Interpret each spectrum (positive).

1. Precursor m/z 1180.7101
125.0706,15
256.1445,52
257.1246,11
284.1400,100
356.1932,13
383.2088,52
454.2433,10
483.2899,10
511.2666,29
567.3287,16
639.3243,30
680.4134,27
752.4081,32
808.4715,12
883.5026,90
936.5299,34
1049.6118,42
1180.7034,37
Unknown. Observed at 6.8 min.

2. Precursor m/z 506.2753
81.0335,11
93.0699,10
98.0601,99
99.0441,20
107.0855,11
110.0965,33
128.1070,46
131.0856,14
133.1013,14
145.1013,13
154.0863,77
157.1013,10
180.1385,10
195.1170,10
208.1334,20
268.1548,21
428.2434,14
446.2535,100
Level 3: related to the [M+H-2H2O]+ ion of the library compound, CC(=O)OC(C)C=CC(=O)NC1CC(C)C(CC=C(C)C=CC2OC(C)(O)CC3(CO3)C2O)OC1C, with +H2O2 (+34.0055 Da). Ion formula C27H40NO8+. The scaffold is a hypothesis. Observed at 6.9 min.
Peak formulas, by exact mass: 81.0335: C5H5O+; 93.0699: C7H9+; 98.0601: C5H8NO+; 99.0441: C5H7O2+; 110.0965: C7H12N+; 128.1070: C7H14NO+; 131.0856: C10H11+; 145.1013: C11H13+; 154.0863: C8H12NO2+; 157.1013: C12H13+; 180.1385: C11H18NO+; 195.1170: C15H15+; 208.1334: C12H18NO2+; 268.1548: C14H22NO4+; 428.2434: C25H34NO5+; 446.2535: C25H36NO6+

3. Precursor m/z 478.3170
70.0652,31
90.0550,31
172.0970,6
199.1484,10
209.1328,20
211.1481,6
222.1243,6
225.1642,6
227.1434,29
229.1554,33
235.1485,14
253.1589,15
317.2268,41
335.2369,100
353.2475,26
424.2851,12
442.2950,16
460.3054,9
C27H44NO6+; most likely C27H43NO6 as [M+H]+. No structure assigned. Class: Steroids and steroid derivatives. Observed at 7.0 min.
Peak formulas, by exact mass: 70.0652: C4H8N+; 90.0550: C3H8NO2+; 172.0970: C8H14NO3+; 199.1484: C15H19+; 209.1328: C16H17+; 211.1481: C16H19+; 225.1642: C17H21+; 227.1434: C16H19O+; 235.1485: C18H19+; 253.1589: C18H21O+; 317.2268: C24H29+; 335.2369: C24H31O+; 353.2475: C24H33O2+; 424.2851: C27H38NO3+; 442.2950: C27H40NO4+; 460.3054: C27H42NO5+

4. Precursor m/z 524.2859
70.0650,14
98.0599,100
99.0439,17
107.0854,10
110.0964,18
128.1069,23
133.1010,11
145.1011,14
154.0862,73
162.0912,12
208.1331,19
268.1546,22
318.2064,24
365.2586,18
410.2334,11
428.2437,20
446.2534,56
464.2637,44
C27H42NO9+; most likely C27H41NO9 as [M+H]+. No structure assigned. Observed at 6.8 min.
Ranked candidates: CC(=O)OC(C)C=CC(=O)NC1CC(C)C(CC=C(C)C=CC2OC(C)(O)C(O)C3(CO3)C2O)OC1C as [M+H]+ (0.18); CC(=O)OC(C)C=CC(=O)NC1CC(C)C(CC=C(C)C=CC2OC(C)(O)C(O)C(O)(CO)C2O)OC1C as [M+H-H2O]+ (0.09); not listed (0.73)
Peak formulas, by exact mass: 70.0650: C4H8N+; 98.0599: C5H8NO+; 99.0439: C5H7O2+; 107.0854: C8H11+; 110.0964: C7H12N+; 128.1069: C7H14NO+; 133.1010: C10H13+; 145.1011: C11H13+; 154.0862: C8H12NO2+; 162.0912: C10H12NO+; 208.1331: C12H18NO2+; 268.1546: C14H22NO4+; 318.2064: C19H28NO3+; 410.2334: C25H32NO4+; 428.2437: C25H34NO5+; 446.2534: C25H36NO6+; 464.2637: C25H38NO7+

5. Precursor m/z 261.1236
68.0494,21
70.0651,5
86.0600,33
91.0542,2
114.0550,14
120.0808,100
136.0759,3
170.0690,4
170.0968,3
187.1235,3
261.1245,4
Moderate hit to cyclo(Phe-4-Hyp), O=C1NC(Cc2ccccc2)C(=O)N2CC(O)CC12; C14H16N2O3 as [M+H]+. The formula is firmer than the structure. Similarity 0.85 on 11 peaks. Observed at 6.7 min.
Peak formulas, by exact mass: 68.0494: C4H6N+; 70.0651: C4H8N+; 86.0600: C4H8NO+; 91.0542: C7H7+; 114.0550: C5H8NO2+; 120.0808: C8H10N+; 187.1235: C12H15N2+; 261.1245: C14H17N2O3+ precursor

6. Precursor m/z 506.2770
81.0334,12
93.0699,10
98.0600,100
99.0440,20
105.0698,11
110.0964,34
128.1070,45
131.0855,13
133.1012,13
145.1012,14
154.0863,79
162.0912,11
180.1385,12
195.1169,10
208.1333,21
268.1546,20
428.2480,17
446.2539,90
Level 3: related to the [M+H-2H2O]+ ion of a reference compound, CC(=O)OC(C)C=CC(=O)NC1CC(C)C(CC=C(C)C=CC2OC(C)(O)CC3(CO3)C2O)OC1C, with +H2O2 (+34.0055 Da). That gives C27H40NO8+. The formula is firmer than the structure. Observed at 6.7 min.
Peak formulas, by exact mass: 81.0334: C5H5O+; 93.0699: C7H9+; 98.0600: C5H8NO+; 99.0440: C5H7O2+; 105.0698: C8H9+; 110.0964: C7H12N+; 128.1070: C7H14NO+; 131.0855: C10H11+; 145.1012: C11H13+; 154.0863: C8H12NO2+; 162.0912: C10H12NO+; 180.1385: C11H18NO+; 195.1169: C15H15+; 208.1333: C12H18NO2+; 268.1546: C14H22NO4+; 446.2539: C25H36NO6+

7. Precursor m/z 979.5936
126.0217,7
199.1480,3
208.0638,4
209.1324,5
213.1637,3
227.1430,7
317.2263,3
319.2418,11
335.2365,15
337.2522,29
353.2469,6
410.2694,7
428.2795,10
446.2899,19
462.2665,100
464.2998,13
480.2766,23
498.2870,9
No confident match or formula. Observed at 6.7 min.

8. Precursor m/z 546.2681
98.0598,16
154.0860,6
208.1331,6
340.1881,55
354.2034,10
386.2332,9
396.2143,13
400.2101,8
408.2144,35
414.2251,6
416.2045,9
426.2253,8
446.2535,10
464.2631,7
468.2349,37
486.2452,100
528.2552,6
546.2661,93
Level 3: related to the [M+Na]+ ion of a known compound, CC(=O)OC(C)C=CC(=O)NC1CC(C)C(CC=C(C)C=CC2OC(C)(O)CC3(CO3)C2O)OC1C, with +O (+15.9949 Da). That gives C27H41NO9 ([M+Na]+). The scaffold is a hypothesis. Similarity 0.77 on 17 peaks. Observed at 6.8 min.
Peak formulas, by exact mass: 98.0598: C5H8NO+; 154.0860: C8H12NO2+; 208.1331: C12H18NO2+; 340.1881: C19H27NNaO3+; 354.2034: C20H29NNaO3+; 396.2143: C22H31NNaO4+; 400.2101: C21H31NNaO5+; 416.2045: C21H31NNaO6+; 426.2253: C23H33NNaO5+; 446.2535: C25H36NO6+; 468.2349: C25H35NNaO6+; 486.2452: C25H37NNaO7+; 546.2661: C27H41NNaO9+ precursor

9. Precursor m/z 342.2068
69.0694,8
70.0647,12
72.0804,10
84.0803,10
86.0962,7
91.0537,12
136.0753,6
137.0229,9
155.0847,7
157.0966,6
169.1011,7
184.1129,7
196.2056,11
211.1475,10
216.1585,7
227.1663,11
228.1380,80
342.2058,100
Ion formula C21H28NO3+; adduct and structure open. Observed at 6.9 min.
Peak formulas, by exact mass: 69.0694: C5H9+; 70.0647: C4H8N+; 72.0804: C4H10N+; 84.0803: C5H10N+; 86.0962: C5H12N+; 91.0537: C7H7+; 136.0753: C8H10NO+; 137.0229: C7H5O3+; 155.0847: C12H11+; 169.1011: C13H13+; 184.1129: C13H14N+; 211.1475: C16H19+; 227.1663: C16H21N+•; 228.1380: C15H18NO+; 342.2058: C21H28NO3+ precursor

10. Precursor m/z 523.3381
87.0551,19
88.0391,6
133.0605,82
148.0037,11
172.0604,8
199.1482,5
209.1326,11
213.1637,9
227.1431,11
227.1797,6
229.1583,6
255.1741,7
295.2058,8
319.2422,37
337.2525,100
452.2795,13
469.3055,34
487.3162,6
Neutral formula C28H46N2O7 ([M+H]+); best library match Asn-CA, SMILES C12CC(O)C3(C)C(C(C)CCC(=O)NC(CC(N)=O)C(=O)O)CCC3C1C(O)CC1CC(O)CCC12C. Isomers are not excluded. Observed at 6.9 min.
Peak formulas, by exact mass: 87.0551: C3H7N2O+; 88.0391: C3H6NO2+; 133.0605: C4H9N2O3+ (*NC(CC(N)=O)C(=O)O); 172.0604: C7H10NO4+; 199.1482: C15H19+; 209.1326: C16H17+; 213.1637: C16H21+; 227.1431: C16H19O+; 227.1797: C17H23+; 229.1583: C16H21O+; 255.1741: C18H23O+; 452.2795: C28H38NO4+; 469.3055: C28H41N2O4+; 487.3162: C28H43N2O5+

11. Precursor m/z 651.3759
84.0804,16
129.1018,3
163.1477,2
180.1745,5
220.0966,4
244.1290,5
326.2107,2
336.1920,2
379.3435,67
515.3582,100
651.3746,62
No annotation. Observed at 6.8 min.

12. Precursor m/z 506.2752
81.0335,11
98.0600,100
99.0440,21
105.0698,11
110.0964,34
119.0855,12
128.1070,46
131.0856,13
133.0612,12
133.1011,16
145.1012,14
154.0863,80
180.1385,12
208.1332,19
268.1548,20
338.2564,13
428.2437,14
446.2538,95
Level 3: related to the [M+H-H2O]+ ion of a known compound, CC(=O)OC(C)C=CC(=O)NC1CC(C)C(CC=C(C)C=CC2OC(C)(O)CC3(CO3)C2O)OC1C, with +O (+15.9949 Da). Ion formula C27H40NO8+. The link is tentative. Observed at 6.8 min.
Peak formulas, by exact mass: 81.0335: C5H5O+; 98.0600: C5H8NO+; 99.0440: C5H7O2+; 105.0698: C8H9+; 110.0964: C7H12N+; 119.0855: C9H11+; 128.1070: C7H14NO+; 131.0856: C10H11+; 133.1011: C10H13+; 145.1012: C11H13+; 154.0863: C8H12NO2+; 180.1385: C11H18NO+; 208.1332: C12H18NO2+; 268.1548: C14H22NO4+; 428.2437: C25H34NO5+; 446.2538: C25H36NO6+

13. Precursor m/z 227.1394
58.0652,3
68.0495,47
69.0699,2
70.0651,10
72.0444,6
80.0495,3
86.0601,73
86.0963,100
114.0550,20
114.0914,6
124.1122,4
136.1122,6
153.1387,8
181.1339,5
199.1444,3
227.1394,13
[M+H]+ of cyclo(L-Leu-L-4-Hyp) (C11H18N2O3); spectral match. C1(O)CC2C(=O)NC(CC(C)C)C(=O)N2C1 A positional isomer or stereoisomer could give the same spectrum. Compound class: Organic acids and derivatives > Carboxylic acids and derivatives. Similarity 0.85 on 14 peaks. Observed at 6.9 min.
Peak formulas, by exact mass: 58.0652: C3H8N+; 68.0495: C4H6N+; 69.0699: C5H9+; 70.0651: C4H8N+; 72.0444: C3H6NO+; 80.0495: C5H6N+; 86.0601: C4H8NO+; 86.0963: C5H12N+; 114.0550: C5H8NO2+; 114.0914: C6H12NO+; 124.1122: C8H14N+; 136.1122: C9H14N+; 153.1387: C9H17N2+; 181.1339: C10H17N2O+; 199.1444: C10H19N2O2+; 227.1394: C11H19N2O3+ precursor

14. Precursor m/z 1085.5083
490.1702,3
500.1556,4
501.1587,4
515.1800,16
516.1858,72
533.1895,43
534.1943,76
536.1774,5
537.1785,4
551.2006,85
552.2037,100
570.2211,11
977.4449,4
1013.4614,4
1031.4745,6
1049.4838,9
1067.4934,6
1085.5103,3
No annotation. Observed at 6.7 min.

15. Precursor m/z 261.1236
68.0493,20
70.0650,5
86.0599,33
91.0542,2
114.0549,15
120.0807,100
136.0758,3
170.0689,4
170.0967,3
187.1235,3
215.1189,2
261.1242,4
Tentative: cyclo(Phe-4-Hyp) (C14H16N2O3, [M+H]+), C1(Cc2ccccc2)NC(=O)C2CC(O)CN2C1=O, or a close isomer. Belongs to Organic acids and derivatives > Carboxylic acids and derivatives. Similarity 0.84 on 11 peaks. Observed at 6.6 min.
Peak formulas, by exact mass: 68.0493: C4H6N+; 70.0650: C4H8N+; 86.0599: C4H8NO+; 91.0542: C7H7+; 114.0549: C5H8NO2+; 120.0807: C8H10N+; 187.1235: C12H15N2+; 215.1189: C13H15N2O+; 261.1242: C14H17N2O3+ precursor

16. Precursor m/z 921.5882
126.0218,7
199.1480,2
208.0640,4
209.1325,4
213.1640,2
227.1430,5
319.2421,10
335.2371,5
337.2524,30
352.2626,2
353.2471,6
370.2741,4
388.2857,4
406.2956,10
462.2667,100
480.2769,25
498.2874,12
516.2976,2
No annotation. Observed at 6.8 min.

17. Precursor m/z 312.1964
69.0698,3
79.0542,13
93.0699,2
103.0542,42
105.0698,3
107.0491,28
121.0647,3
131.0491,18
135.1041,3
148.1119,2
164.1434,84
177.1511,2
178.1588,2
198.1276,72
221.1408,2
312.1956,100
Ion formula C20H26NO2+; adduct and structure open. Observed at 6.7 min.
Peak formulas, by exact mass: 79.0542: C6H7+; 103.0542: C8H7+; 107.0491: C7H7O+; 131.0491: C9H7O+; 164.1434: C11H18N+; 198.1276: C14H16N+; 312.1956: C20H26NO2+ precursor

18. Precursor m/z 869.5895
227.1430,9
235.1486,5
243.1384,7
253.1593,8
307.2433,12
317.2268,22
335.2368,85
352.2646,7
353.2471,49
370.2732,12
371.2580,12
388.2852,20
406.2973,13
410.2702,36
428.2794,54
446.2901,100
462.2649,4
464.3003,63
No annotation. Observed at 6.8 min.

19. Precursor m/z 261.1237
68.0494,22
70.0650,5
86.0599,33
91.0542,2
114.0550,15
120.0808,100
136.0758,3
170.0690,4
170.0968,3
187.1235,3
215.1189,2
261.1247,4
C14H17N2O3+; most likely C14H16N2O3 as [M+H]+. No structure assigned. Observed at 6.8 min.
Ranked candidates for C14H16N2O3 [M+H]+: cyclo(Phe-4-Hyp), O=C1C(Cc2ccccc2)N=C(O)C2CC(O)CN12 (0.30); cyclo(tyrosyl-prolyl), O=C1NC(Cc2ccc(O)cc2)C(=O)N2CCCC12 (0.27); cyclo(-L-Phe-D-6-Hyp), O=C1C(Cc2ccccc2)N=C(O)C2(O)CCCN12 (0.09); O=C1NC(Cc2ccccc2)C(=O)N2CCC(O)C12 (0.03); not listed (0.31)
Peak formulas, by exact mass: 68.0494: C4H6N+; 70.0650: C4H8N+; 86.0599: C4H8NO+; 114.0550: C5H8NO2+; 120.0808: C8H10N+; 261.1247: C14H17N2O3+ precursor

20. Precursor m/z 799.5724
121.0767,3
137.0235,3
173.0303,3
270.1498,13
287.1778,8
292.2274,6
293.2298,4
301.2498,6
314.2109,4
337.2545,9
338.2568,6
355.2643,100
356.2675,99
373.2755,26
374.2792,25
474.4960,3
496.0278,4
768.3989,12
Not annotated. Observed at 7.0 min.

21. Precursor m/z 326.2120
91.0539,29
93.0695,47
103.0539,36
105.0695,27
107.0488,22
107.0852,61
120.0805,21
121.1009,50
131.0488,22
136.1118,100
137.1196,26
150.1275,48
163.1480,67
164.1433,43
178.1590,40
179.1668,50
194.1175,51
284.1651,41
Ion formula probably C21H28NO2+. Observed at 7.0 min.
Peak formulas, by exact mass: 91.0539: C7H7+; 93.0695: C7H9+; 103.0539: C8H7+; 105.0695: C8H9+; 107.0488: C7H7O+; 107.0852: C8H11+; 120.0805: C8H10N+; 121.1009: C9H13+; 131.0488: C9H7O+; 136.1118: C9H14N+; 150.1275: C10H16N+; 163.1480: C12H19+; 164.1433: C11H18N+; 178.1590: C12H20N+; 194.1175: C11H16NO2+; 284.1651: C18H22NO2+

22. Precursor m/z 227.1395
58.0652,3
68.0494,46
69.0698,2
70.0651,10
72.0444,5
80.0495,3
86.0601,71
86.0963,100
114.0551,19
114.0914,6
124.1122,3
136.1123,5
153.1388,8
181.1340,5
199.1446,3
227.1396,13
Neutral formula C11H18N2O3 ([M+H]+); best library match cyclo(L-Leu-L-4-Hyp), SMILES CC(C)CC1NC(=O)C2CC(O)CN2C1=O. Isomers are not excluded. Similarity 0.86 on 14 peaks. Observed at 6.8 min.
Peak formulas, by exact mass: 58.0652: C3H8N+; 68.0494: C4H6N+; 69.0698: C5H9+; 70.0651: C4H8N+; 72.0444: C3H6NO+; 80.0495: C5H6N+; 86.0601: C4H8NO+; 86.0963: C5H12N+; 114.0551: C5H8NO2+; 114.0914: C6H12NO+; 124.1122: C8H14N+; 136.1123: C9H14N+; 153.1388: C9H17N2+; 181.1340: C10H17N2O+; 199.1446: C10H19N2O2+; 227.1396: C11H19N2O3+ precursor

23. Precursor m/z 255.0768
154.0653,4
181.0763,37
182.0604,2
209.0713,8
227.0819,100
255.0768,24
Ion formula C14H11N2O3+; adduct and structure open. Observed at 7.0 min.
Peak formulas, by exact mass: 181.0763: C12H9N2+; 209.0713: C13H9N2O+; 227.0819: C13H11N2O2+; 255.0768: C14H11N2O3+ precursor

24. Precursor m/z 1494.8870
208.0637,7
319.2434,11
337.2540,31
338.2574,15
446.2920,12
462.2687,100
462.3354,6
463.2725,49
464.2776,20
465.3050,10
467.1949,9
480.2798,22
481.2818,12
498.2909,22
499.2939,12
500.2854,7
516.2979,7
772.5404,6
Unknown. Observed at 6.8 min.

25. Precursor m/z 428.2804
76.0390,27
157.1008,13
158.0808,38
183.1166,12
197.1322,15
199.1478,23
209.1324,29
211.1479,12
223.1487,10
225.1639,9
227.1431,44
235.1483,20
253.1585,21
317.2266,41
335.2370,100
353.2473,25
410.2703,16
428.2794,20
Ion formula C26H38NO4+; adduct and structure open. Class: Steroids and steroid derivatives. Observed at 6.7 min.
Peak formulas, by exact mass: 76.0390: C2H6NO2+; 157.1008: C12H13+; 158.0808: C7H12NO3+; 183.1166: C14H15+; 197.1322: C15H17+; 199.1478: C15H19+; 209.1324: C16H17+; 211.1479: C16H19+; 223.1487: C17H19+; 225.1639: C17H21+; 227.1431: C16H19O+; 235.1483: C18H19+; 253.1585: C18H21O+; 317.2266: C24H29+; 335.2370: C24H31O+; 353.2473: C24H33O2+; 410.2703: C26H36NO3+; 428.2794: C26H38NO4+ precursor

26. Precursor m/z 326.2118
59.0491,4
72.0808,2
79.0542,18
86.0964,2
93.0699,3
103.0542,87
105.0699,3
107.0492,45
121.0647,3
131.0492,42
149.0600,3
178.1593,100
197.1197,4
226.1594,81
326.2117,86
Ion formula C21H28NO2+; adduct and structure open. Observed at 6.8 min.
Peak formulas, by exact mass: 79.0542: C6H7+; 103.0542: C8H7+; 107.0492: C7H7O+; 131.0492: C9H7O+; 178.1593: C12H20N+; 226.1594: C16H20N+; 326.2117: C21H28NO2+ precursor

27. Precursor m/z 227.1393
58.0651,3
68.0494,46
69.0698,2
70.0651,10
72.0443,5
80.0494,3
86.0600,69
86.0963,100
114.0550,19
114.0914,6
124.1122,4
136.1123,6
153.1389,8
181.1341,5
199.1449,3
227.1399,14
C11H18N2O3, seen as [M+H]+. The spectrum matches cyclo(L-Leu-L-4-Hyp), CC(C)CC1NC(=O)C2CC(O)CN2C1=O (MSI level 2). Regioisomers cannot be ruled out by MS2. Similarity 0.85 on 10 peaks. Observed at 6.7 min.
Peak formulas, by exact mass: 68.0494: C4H6N+; 86.0600: C4H8NO+; 86.0963: C5H12N+; 114.0550: C5H8NO2+; 114.0914: C6H12NO+; 136.1123: C9H14N+; 153.1389: C9H17N2+; 181.1341: C10H17N2O+; 199.1449: C10H19N2O2+; 227.1399: C11H19N2O3+ precursor

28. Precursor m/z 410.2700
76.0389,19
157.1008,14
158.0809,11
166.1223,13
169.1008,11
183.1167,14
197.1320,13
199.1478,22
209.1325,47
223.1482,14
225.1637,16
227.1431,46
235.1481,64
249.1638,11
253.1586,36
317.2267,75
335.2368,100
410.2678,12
Ion formula probably C26H36NO3+. Observed at 6.7 min.
Peak formulas, by exact mass: 76.0389: C2H6NO2+; 157.1008: C12H13+; 158.0809: C7H12NO3+; 166.1223: C10H16NO+; 169.1008: C13H13+; 183.1167: C14H15+; 197.1320: C15H17+; 199.1478: C15H19+; 209.1325: C16H17+; 223.1482: C17H19+; 225.1637: C17H21+; 227.1431: C16H19O+; 235.1481: C18H19+; 249.1638: C19H21+; 253.1586: C18H21O+; 317.2267: C24H29+; 335.2368: C24H31O+; 410.2678: C26H36NO3+ precursor

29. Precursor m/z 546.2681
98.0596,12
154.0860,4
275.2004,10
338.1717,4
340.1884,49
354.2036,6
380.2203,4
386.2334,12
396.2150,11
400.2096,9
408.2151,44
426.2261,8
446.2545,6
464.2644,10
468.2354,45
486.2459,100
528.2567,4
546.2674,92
C27H41NNaO9+; most likely C27H41NO9 as [M+Na]+. No structure assigned. Class: Fatty Acyls. Observed at 6.9 min.
Ranked candidates for C27H41NO9 [M+Na]+: CC(=O)OC(C)C=CC(=O)NC1CC(C)C(CC=C(C)C=CC2OC(C)(O)C(O)C3(CO3)C2O)OC1C (0.28); not listed (0.72)
Peak formulas, by exact mass: 98.0596: C5H8NO+; 154.0860: C8H12NO2+; 275.2004: C18H27O2+; 338.1717: C19H25NNaO3+; 340.1884: C19H27NNaO3+; 354.2036: C20H29NNaO3+; 380.2203: C22H31NNaO3+; 386.2334: C23H32NO4+; 396.2150: C22H31NNaO4+; 400.2096: C21H31NNaO5+; 408.2151: C23H31NNaO4+; 446.2545: C25H36NO6+; 464.2644: C25H38NO7+; 468.2354: C25H35NNaO6+; 486.2459: C25H37NNaO7+; 528.2567: C27H39NNaO8+; 546.2674: C27H41NNaO9+ precursor

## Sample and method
Sample origin: Burkholderia
Acquired on: Orbitrap ID-X
Preparation in this study: Culture extracts made by butanol extraction, XAD resin adsorption or methanol pellet extraction; non-targeted LC-MS/MS on an Orbitrap ID-X.
Sample metadata: medium: 2S4G; extract: butanol; method: Orbitrap ID-X LC-MS/MS
Title: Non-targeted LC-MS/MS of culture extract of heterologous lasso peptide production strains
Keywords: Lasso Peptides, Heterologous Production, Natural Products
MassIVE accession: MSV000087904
